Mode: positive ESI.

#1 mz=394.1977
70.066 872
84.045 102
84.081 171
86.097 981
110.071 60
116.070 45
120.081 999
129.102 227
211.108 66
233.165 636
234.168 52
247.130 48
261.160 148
Assigned ions: 233.165 C14H21N2O+, 120.081 C8H10N+, 86.097 C5H12N+, 70.066 C4H8N+. Ion C19H28N3O6+, likely [M+H]+ of C19H27N3O6; structure open. Likely class: Carboxylic acids and derivatives. Estimated probability 0.97. tR 2.2 min.
Ranked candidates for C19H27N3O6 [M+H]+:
  Ile-Phe-Asp, CCC(C)C(N)C(=O)NC(Cc1ccccc1)C(=O)NC(CC(=O)O)C(=O)O 51%
  Leu-Phe-Asp, CC(C)CC(N)C(=O)NC(Cc1ccccc1)C(=O)NC(CC(=O)O)C(=O)O 9%
  not listed 40%

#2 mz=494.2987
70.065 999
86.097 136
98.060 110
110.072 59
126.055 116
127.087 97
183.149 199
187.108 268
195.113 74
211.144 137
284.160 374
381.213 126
Fragment formulas: 284.160 C13H22N3O4+, 187.108 C8H15N2O3+, 70.065 C4H8N+. Ion C24H40N5O6+, likely [M+H]+ of C24H39N5O6; structure open. Likely class: Polypeptides. Estimated probability 0.98. tR 2.3 min.

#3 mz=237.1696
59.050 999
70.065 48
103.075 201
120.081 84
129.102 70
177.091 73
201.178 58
Fragments: 103.075 C5H11O2+, 59.050 C3H7O+. Ion C11H25O5+, likely [M+H]+ of C11H24O5; structure open. Likely class: Organooxygen compounds. Estimated probability 0.96. tR 2.6 min.

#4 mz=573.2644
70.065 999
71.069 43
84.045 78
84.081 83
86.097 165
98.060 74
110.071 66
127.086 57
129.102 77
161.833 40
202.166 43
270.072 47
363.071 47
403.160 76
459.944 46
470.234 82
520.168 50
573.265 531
Ion C25H38N6NaO8+, likely [M+Na]+ of C25H38N6O8; structure open. Likely class: Polypeptides. This ion alone may not settle the call. Estimated probability 0.91. tR 2.7 min.

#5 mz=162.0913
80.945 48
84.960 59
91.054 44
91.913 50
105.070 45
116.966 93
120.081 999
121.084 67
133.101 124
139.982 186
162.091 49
Ion formula C10H12NO+; adduct and structure open. May be an in-source fragment. Estimated probability 1.00. tR 2.7 min.

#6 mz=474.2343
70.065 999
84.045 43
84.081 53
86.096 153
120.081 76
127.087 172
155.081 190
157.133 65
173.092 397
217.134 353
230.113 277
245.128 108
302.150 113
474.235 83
Ion C23H32N5O6+, likely [M+H]+ of C23H31N5O6; structure open. Likely class: Polypeptides. Estimated probability 1.00. tR 2.8 min.
Ranked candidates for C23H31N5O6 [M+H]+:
  O=C(O)CNC(=O)C1CCCN1C(=O)CNC(=O)C(Cc1ccccc1)NC(=O)C1CCCN1 (in silico) 15%
  not listed 85%

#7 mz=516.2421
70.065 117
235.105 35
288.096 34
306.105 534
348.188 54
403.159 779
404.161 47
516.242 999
Ion C23H35N5NaO7+, likely [M+Na]+ of C23H35N5O7; structure open. Likely class: Polypeptides. Estimated probability 0.99. tR 2.8 min.

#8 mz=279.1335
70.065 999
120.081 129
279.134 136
Assigned ions: 120.081 C8H10N+, 70.065 C4H8N+. Ion formula C14H19N2O4+; adduct and structure open. Likely class: Carboxylic acids and derivatives. Estimated probability 0.99. tR 2.9 min.

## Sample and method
Sample origin: Homo sapiens
Instrument: Q Exactive
Sample metadata: material: saliva; time: 10:00 h; extract: 80% methanol
Dataset: SEED - Saliva Dataset
Keywords: saliva, human, SEED
Repository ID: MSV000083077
